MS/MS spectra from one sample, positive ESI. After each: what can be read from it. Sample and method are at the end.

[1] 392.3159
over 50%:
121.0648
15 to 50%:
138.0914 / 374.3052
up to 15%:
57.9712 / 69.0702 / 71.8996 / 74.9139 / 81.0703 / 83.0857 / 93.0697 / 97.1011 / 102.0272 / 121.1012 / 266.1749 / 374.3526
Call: Ion C24H42NO3+, likely [M+H]+ of C24H41NO3; structure open. Likely class: Phenols. tR 6.2 min.
Peak assignments: 121.0648: C8H9O+; 138.0914: C8H12NO+; 374.3052: C24H40NO2+

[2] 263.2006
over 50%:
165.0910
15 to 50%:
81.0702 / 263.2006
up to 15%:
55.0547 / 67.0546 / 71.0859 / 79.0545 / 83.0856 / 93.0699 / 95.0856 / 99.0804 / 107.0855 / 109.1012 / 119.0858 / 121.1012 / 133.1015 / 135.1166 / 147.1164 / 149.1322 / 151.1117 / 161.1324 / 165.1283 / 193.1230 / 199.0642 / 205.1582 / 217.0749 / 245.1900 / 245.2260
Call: Composition C17H27O2+; not identified further. tR 6.2 min.
Peak assignments: 55.0547: C4H7+; 67.0546: C5H7+; 71.0859: C5H11+; 79.0545: C6H7+; 81.0702: C6H9+; 83.0856: C6H11+; 93.0699: C7H9+; 95.0856: C7H11+; 99.0804: C6H11O+; 107.0855: C8H11+; 109.1012: C8H13+; 119.0858: C9H11+; 121.1012: C9H13+; 133.1015: C10H13+; 135.1166: C10H15+; 147.1164: C11H15+; 149.1322: C11H17+; 151.1117: C10H15O+; 161.1324: C12H17+; 165.0910: C10H13O2+; 165.1283: C11H17O+; 193.1230: C12H17O2+; 205.1582: C14H21O+; 245.1900: C17H25O+; 263.2006: precursor

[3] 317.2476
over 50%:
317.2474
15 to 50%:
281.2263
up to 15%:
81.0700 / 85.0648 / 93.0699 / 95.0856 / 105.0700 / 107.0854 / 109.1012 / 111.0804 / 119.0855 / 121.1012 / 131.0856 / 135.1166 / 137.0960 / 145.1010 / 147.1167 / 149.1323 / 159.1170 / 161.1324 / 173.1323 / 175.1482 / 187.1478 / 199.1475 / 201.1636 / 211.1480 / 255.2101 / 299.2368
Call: Ion C21H33O2+, likely [M+H]+ of C21H32O2; structure open. Likely class: Steroids and steroid derivatives. tR 6.2 min.
Structure candidates for C21H32O2 [M+H]+, most likely first: 0.37 5beta-pregnan-3,20-dione, CC(=O)C1CCC2C3CCC4CC(=O)CCC4(C)C3CCC12C; 0.11 CC1=C2CC(O)CCC2(C)C2CCC3(C)C(=O)C(C)CC3C2C1; 0.05 CC1=C2CCC3C(CCC4(C)C3CCC4(C)O)C2(C)CCC1=O; 0.04 Aglawone, CC=C1C(=O)CC2C3CCC4CC(O)CCC4(C)C3CCC12C; 0.04 CC(=O)C1(C)CCC2C3CCC4CC(O)CCC45C(CC21C)C35; 0.39 other
Peak assignments: 81.0700: C6H9+; 85.0648: C5H9O+; 93.0699: C7H9+; 95.0856: C7H11+; 105.0700: C8H9+; 107.0854: C8H11+; 109.1012: C8H13+; 111.0804: C7H11O+; 119.0855: C9H11+; 121.1012: C9H13+; 131.0856: C10H11+; 135.1166: C10H15+; 137.0960: C9H13O+; 145.1010: C11H13+; 147.1167: C11H15+; 149.1323: C11H17+; 159.1170: C12H15+; 161.1324: C12H17+; 173.1323: C13H17+; 175.1482: C13H19+; 187.1478: C14H19+; 199.1475: C15H19+; 201.1636: C15H21+; 255.2101: C19H27+; 281.2263: C21H29+; 299.2368: C21H31O+; 317.2474: precursor

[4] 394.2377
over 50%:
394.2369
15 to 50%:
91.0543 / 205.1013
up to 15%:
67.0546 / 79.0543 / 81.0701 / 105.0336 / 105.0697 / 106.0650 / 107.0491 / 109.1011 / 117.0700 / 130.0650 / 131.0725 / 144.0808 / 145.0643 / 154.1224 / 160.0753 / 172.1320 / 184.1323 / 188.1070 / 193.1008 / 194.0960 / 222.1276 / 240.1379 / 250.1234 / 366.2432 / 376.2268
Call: Composition C25H32NO3+; not identified further. tR 6.3 min.
Peak assignments: 79.0543: C6H7+; 91.0543: C7H7+; 105.0697: C8H9+; 106.0650: C7H8N+; 107.0491: C7H7O+; 109.1011: C8H13+; 117.0700: C9H9+; 130.0650: C9H8N+; 144.0808: C10H10N+; 145.0643: C10H9O+; 154.1224: C9H16NO+; 160.0753: C10H10NO+; 193.1008: C15H13+; 205.1013: C16H13+; 222.1276: C16H16N+; 366.2432: C24H32NO2+; 376.2268: C25H30NO2+; 394.2369: precursor

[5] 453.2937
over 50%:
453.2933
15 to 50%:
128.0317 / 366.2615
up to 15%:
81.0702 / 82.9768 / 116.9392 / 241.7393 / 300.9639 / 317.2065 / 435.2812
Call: Ion C22H42N2NaO6+, likely [M+Na]+ of C22H42N2O6; structure open. Likely class: Carboxylic acids and derivatives. tR 6.3 min.
Structure candidates for C22H42N2O6 [M+Na]+, most likely first: 0.30 N-3-hydroxy-13-methyl-hexadecanoyl glycyl-serine, CC(C)CCCCCCCCCCCC(O)CC(=O)NCC(=O)NC(CO)C(=O)O; 0.05 CCCCCCCCCCCCCCC(O)CC(=O)NCC(=O)NC(CO)C(=O)O (in silico); 0.65 other
Peak assignments: 81.0702: C6H9+; 128.0317: C3H7NNaO3+; 317.2065: C15H29N2O5+; 366.2615: C19H37NNaO4+; 453.2933: precursor

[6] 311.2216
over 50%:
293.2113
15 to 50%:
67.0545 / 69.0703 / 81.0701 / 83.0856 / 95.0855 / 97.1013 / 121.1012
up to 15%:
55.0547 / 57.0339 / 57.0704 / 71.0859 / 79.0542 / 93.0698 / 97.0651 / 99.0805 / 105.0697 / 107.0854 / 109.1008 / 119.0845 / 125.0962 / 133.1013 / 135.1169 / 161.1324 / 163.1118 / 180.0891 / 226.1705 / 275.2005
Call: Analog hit: 8-hydroxy-8-(3-octyloxiran-2-yl)octanoic acid | CCCCCCCCC1OC1C(O)CCCCCCC(=O)O | [M+H-H2O]+ | delta +13.9793 | +O -H2. Ion formula C18H31O4+. The scaffold is a hypothesis. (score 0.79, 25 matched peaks). tR 6.1 min.
Peak assignments: 55.0547: C4H7+; 57.0704: C4H9+; 67.0545: C5H7+; 69.0703: C5H9+; 71.0859: C5H11+; 79.0542: C6H7+; 81.0701: C6H9+; 83.0856: C6H11+; 93.0698: C7H9+; 95.0855: C7H11+; 97.0651: C6H9O+; 97.1013: C7H13+; 99.0805: C6H11O+; 105.0697: C8H9+; 107.0854: C8H11+; 109.1008: C8H13+; 119.0845: C9H11+; 121.1012: C9H13+; 125.0962: C8H13O+; 135.1169: C10H15+; 161.1324: C12H17+; 163.1118: C11H15O+; 275.2005: C18H27O2+; 293.2113: C18H29O3+

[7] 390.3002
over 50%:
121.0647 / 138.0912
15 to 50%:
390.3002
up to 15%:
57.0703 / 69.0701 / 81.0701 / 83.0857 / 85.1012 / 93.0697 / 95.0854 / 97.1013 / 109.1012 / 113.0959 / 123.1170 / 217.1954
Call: Ion C24H40NO3+, likely [M+H]+ of C24H39NO3; structure open. tR 6.4 min.
Structure candidates for C24H39NO3 [M+H]+, most likely first: 0.25 4-(heptadecanoylamino)benzoic acid, CCCCCCCCCCCCCCCCC(=O)Nc1ccc(C(=O)O)cc1; 0.75 other
Peak assignments: 85.1012: C6H13+; 113.0959: C7H13O+; 121.0647: C8H9O+; 138.0912: C8H12NO+; 390.3002: precursor

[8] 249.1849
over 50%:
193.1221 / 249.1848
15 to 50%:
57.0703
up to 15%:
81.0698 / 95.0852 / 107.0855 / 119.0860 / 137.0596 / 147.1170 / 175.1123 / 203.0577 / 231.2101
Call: Composition C16H25O2+; not identified further. tR 6.4 min.
Peak assignments: 57.0703: C4H9+; 137.0596: C8H9O2+; 193.1221: C12H17O2+; 249.1848: precursor

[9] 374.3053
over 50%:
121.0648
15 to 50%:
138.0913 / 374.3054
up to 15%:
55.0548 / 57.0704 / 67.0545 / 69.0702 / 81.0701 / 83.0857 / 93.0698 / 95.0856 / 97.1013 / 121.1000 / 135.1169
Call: Composition C24H40NO2+; not identified further. Likely class: Phenols. tR 6.2 min.
Peak assignments: 121.0648: C8H9O+; 138.0913: C8H12NO+; 374.3054: precursor

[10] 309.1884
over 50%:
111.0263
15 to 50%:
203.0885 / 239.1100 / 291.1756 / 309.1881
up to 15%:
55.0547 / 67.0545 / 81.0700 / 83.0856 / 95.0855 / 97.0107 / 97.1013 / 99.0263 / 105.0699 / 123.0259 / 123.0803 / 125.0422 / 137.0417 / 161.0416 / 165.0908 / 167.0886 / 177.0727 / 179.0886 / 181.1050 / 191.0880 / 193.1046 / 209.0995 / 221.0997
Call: Level 4: C18H29O2S+. tR 6.3 min.
Peak assignments: 55.0547: C4H7+; 81.0700: C6H9+; 83.0856: C6H11+; 95.0855: C7H11+; 97.0107: C5H5S+; 111.0263: C6H7S+; 123.0803: C8H11O+; 125.0422: C7H9S+; 137.0417: C8H9S+; 167.0886: C10H15S+; 177.0727: C11H13S+; 179.0886: C11H15S+; 181.1050: C11H17S+; 193.1046: C12H17S+; 221.0997: C13H17OS+; 239.1100: C13H19O2S+; 309.1881: precursor

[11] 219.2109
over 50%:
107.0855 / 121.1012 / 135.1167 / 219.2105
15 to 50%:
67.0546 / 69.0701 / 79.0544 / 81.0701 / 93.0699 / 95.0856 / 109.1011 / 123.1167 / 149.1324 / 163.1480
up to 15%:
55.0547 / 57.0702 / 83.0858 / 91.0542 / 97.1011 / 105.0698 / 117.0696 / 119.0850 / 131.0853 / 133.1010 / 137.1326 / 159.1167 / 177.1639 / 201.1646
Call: Composition C16H27+; not identified further. tR 6.2 min.
Peak assignments: 55.0547: C4H7+; 57.0702: C4H9+; 67.0546: C5H7+; 69.0701: C5H9+; 79.0544: C6H7+; 81.0701: C6H9+; 83.0858: C6H11+; 91.0542: C7H7+; 93.0699: C7H9+; 95.0856: C7H11+; 97.1011: C7H13+; 105.0698: C8H9+; 107.0855: C8H11+; 109.1011: C8H13+; 119.0850: C9H11+; 121.1012: C9H13+; 123.1167: C9H15+; 133.1010: C10H13+; 135.1167: C10H15+; 137.1326: C10H17+; 149.1324: C11H17+; 163.1480: C12H19+; 177.1639: C13H21+; 219.2105: precursor

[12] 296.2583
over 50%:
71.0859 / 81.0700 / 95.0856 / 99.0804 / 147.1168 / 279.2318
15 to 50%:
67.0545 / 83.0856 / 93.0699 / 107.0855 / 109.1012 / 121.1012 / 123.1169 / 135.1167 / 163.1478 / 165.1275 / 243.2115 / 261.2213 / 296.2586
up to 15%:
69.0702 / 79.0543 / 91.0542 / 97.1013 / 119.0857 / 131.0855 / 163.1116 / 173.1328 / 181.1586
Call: Composition C18H34NO2+; not identified further. tR 6.2 min.
Peak assignments: 67.0545: C5H7+; 69.0702: C5H9+; 71.0859: C5H11+; 79.0543: C6H7+; 81.0700: C6H9+; 83.0856: C6H11+; 91.0542: C7H7+; 93.0699: C7H9+; 95.0856: C7H11+; 97.1013: C7H13+; 99.0804: C6H11O+; 107.0855: C8H11+; 109.1012: C8H13+; 119.0857: C9H11+; 121.1012: C9H13+; 123.1169: C9H15+; 131.0855: C10H11+; 135.1167: C10H15+; 147.1168: C11H15+; 163.1478: C12H19+; 165.1275: C11H17O+; 181.1586: C12H21O+; 243.2115: C18H27+; 261.2213: C18H29O+; 279.2318: C18H31O2+; 296.2586: precursor

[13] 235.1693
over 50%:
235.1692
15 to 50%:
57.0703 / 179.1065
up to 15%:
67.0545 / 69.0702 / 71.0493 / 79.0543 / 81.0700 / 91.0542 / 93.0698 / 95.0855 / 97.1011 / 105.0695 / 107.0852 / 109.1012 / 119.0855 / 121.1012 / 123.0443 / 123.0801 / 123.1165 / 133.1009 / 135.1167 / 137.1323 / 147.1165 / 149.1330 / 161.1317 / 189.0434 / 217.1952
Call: Ion C15H23O2+, likely [M+H]+ of C15H22O2; structure open. tR 6.4 min.
Structure candidates for C15H22O2 [M+H]+, most likely first: 0.22 3,5-Ditert-butyl-4-hydroxybenzaldehyde, CC(C)(C)c1cc(C=O)cc(C(C)(C)C)c1O; 0.13 3,5-Di-tert-butylsalicylaldehyde, CC(C)(C)c1cc(C=O)c(O)c(C(C)(C)C)c1; 0.04 3,5-Di-tert-butylbenzoic acid, CC(C)(C)c1cc(C(=O)O)cc(C(C)(C)C)c1; 0.61 other
Peak assignments: 57.0703: C4H9+; 67.0545: C5H7+; 69.0702: C5H9+; 71.0493: C4H7O+; 79.0543: C6H7+; 81.0700: C6H9+; 91.0542: C7H7+; 93.0698: C7H9+; 95.0855: C7H11+; 97.1011: C7H13+; 105.0695: C8H9+; 107.0852: C8H11+; 109.1012: C8H13+; 119.0855: C9H11+; 121.1012: C9H13+; 123.0443: C7H7O2+; 123.0801: C8H11O+; 123.1165: C9H15+; 133.1009: C10H13+; 135.1167: C10H15+; 137.1323: C10H17+; 147.1165: C11H15+; 149.1330: C11H17+; 161.1317: C12H17+; 179.1065: C11H15O2+; 235.1692: precursor

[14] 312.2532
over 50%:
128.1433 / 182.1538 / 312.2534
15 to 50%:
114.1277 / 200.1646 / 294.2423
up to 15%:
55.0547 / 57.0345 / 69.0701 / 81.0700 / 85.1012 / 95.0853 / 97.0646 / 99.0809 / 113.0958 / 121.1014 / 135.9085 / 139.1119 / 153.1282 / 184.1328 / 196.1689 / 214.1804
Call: Composition C18H34NO3+; not identified further. tR 6.2 min.
Peak assignments: 55.0547: C4H7+; 57.0345: C3H5O+; 69.0701: C5H9+; 81.0700: C6H9+; 85.1012: C6H13+; 95.0853: C7H11+; 97.0646: C6H9O+; 99.0809: C6H11O+; 113.0958: C7H13O+; 114.1277: C7H16N+; 121.1014: C9H13+; 128.1433: C8H18N+; 139.1119: C9H15O+; 153.1282: C10H17O+; 182.1538: C11H20NO+; 184.1328: C10H18NO2+; 196.1689: C12H22NO+; 200.1646: C11H22NO2+; 214.1804: C12H24NO2+; 294.2423: C18H32NO2+; 312.2534: precursor

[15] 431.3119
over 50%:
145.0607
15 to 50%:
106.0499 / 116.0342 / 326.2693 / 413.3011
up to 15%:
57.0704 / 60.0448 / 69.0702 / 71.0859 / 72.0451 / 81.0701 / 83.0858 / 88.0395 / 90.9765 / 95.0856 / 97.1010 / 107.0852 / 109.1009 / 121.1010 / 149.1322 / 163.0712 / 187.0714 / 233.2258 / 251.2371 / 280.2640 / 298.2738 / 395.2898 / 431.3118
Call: Ion C22H43N2O6+, likely [M+H]+ of C22H42N2O6; structure open. Likely class: Carboxylic acids and derivatives. tR 6.3 min.
Structure candidates for C22H42N2O6 [M+H]+, most likely first: 0.30 N-3-hydroxy-13-methyl-hexadecanoyl glycyl-serine, CC(C)CCCCCCCCCCCC(O)CC(=O)NCC(=O)NC(CO)C(=O)O; 0.03 CCCCCCCCCCCCCCC(O)CC(=O)NCC(=O)NC(CO)C(=O)O (in silico); 0.03 CCCC(C)CCCCCCCCCC(O)CC(=O)NCC(=O)NC(CO)C(=O)O; 0.64 other
Peak assignments: 60.0448: C2H6NO+; 95.0856: C7H11+; 97.1010: C7H13+; 106.0499: C3H8NO3+; 116.0342: C4H6NO3+; 121.1010: C9H13+; 145.0607: C5H9N2O3+; 163.0712: C5H11N2O4+; 251.2371: C17H31O+; 280.2640: C18H34NO+; 298.2738: C18H36NO2+; 326.2693: C19H36NO3+; 395.2898: C22H39N2O4+; 413.3011: C22H41N2O5+; 431.3118: precursor

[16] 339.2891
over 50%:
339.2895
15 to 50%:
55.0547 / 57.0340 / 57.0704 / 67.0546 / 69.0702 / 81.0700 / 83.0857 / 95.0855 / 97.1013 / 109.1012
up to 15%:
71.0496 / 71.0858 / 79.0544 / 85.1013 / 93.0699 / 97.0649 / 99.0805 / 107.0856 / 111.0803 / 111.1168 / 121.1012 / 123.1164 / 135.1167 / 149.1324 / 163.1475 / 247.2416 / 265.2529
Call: Ion C21H39O3+, likely [M+H-H2O]+ of C21H40O4; structure open. Likely class: Glycerolipids. tR 6.4 min.
Peak assignments: 55.0547: C4H7+; 57.0340: C3H5O+; 57.0704: C4H9+; 67.0546: C5H7+; 69.0702: C5H9+; 71.0496: C4H7O+; 71.0858: C5H11+; 79.0544: C6H7+; 81.0700: C6H9+; 83.0857: C6H11+; 85.1013: C6H13+; 93.0699: C7H9+; 95.0855: C7H11+; 97.0649: C6H9O+; 97.1013: C7H13+; 99.0805: C6H11O+; 107.0856: C8H11+; 109.1012: C8H13+; 111.0803: C7H11O+; 111.1168: C8H15+; 121.1012: C9H13+; 123.1164: C9H15+; 135.1167: C10H15+; 149.1324: C11H17+; 163.1475: C12H19+; 247.2416: C18H31+; 265.2529: C18H33O+; 339.2895: precursor

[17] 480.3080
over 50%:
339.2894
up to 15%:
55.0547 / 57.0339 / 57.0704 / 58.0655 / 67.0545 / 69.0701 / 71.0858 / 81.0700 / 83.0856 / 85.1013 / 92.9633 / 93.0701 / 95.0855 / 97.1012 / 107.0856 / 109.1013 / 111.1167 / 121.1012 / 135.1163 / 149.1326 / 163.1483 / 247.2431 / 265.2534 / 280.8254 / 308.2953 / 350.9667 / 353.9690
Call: lysophosphatidylethanolamine; LPE 18:1; C23H46NO7P; [M+H]+. tR 6.2 min.
Peak assignments: 55.0547: C4H7+; 57.0339: C3H5O+; 57.0704: C4H9+; 67.0545: C5H7+; 69.0701: C5H9+; 71.0858: C5H11+; 81.0700: C6H9+; 83.0856: C6H11+; 95.0855: C7H11+; 97.1012: C7H13+; 109.1013: C8H13+; 121.1012: C9H13+; 135.1163: C10H15+; 339.2894: C21H39O3+

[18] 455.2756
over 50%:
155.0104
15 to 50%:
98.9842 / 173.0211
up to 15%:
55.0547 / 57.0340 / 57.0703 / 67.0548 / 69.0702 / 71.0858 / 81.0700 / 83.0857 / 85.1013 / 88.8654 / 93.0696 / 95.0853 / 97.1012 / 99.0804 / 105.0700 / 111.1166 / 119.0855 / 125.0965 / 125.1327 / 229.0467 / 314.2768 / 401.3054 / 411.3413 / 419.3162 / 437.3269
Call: Ion C21H44O8P+, likely [M+H]+ of C21H43O8P; structure open. Likely class: Glycerophospholipids. tR 6.1 min.
Peak assignments: 57.0340: C3H5O+; 57.0703: C4H9+; 69.0702: C5H9+; 71.0858: C5H11+; 81.0700: C6H9+; 83.0857: C6H11+; 95.0853: C7H11+; 97.1012: C7H13+; 98.9842: H4O4P+; 155.0104: C3H8O5P+; 173.0211: C3H10O6P+; 229.0467: C6H14O7P+

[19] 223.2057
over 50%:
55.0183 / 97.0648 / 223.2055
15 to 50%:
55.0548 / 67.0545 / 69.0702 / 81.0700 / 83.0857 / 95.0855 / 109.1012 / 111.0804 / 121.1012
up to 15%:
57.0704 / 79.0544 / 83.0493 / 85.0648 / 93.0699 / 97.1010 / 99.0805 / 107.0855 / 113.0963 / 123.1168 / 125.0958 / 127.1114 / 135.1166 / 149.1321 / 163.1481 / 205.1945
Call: Composition C15H27O+; not identified further. tR 6.1 min.
Peak assignments: 55.0183: C3H3O+; 55.0548: C4H7+; 57.0704: C4H9+; 67.0545: C5H7+; 69.0702: C5H9+; 79.0544: C6H7+; 81.0700: C6H9+; 83.0493: C5H7O+; 83.0857: C6H11+; 85.0648: C5H9O+; 93.0699: C7H9+; 95.0855: C7H11+; 97.0648: C6H9O+; 97.1010: C7H13+; 99.0805: C6H11O+; 107.0855: C8H11+; 109.1012: C8H13+; 111.0804: C7H11O+; 113.0963: C7H13O+; 121.1012: C9H13+; 123.1168: C9H15+; 125.0958: C8H13O+; 127.1114: C8H15O+; 135.1166: C10H15+; 149.1321: C11H17+; 163.1481: C12H19+; 205.1945: C15H25+; 223.2055: precursor

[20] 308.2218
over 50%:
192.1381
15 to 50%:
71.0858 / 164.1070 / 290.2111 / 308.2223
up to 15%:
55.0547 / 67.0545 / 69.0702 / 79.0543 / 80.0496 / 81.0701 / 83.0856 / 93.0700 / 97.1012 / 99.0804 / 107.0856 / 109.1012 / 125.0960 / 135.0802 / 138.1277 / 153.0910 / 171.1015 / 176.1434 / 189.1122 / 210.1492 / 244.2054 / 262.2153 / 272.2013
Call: Ion C18H30NO3+, likely [M+H]+ of C18H29NO3; structure open. tR 6.1 min.
Peak assignments: 67.0545: C5H7+; 71.0858: C5H11+; 80.0496: C5H6N+; 81.0701: C6H9+; 97.1012: C7H13+; 99.0804: C6H11O+; 107.0856: C8H11+; 125.0960: C8H13O+; 135.0802: C9H11O+; 138.1277: C9H16N+; 164.1070: C10H14NO+; 192.1381: C12H18NO+; 290.2111: C18H28NO2+; 308.2223: precursor

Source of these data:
Source given for the study: environmental samples
Instrument: Q Exactive
Run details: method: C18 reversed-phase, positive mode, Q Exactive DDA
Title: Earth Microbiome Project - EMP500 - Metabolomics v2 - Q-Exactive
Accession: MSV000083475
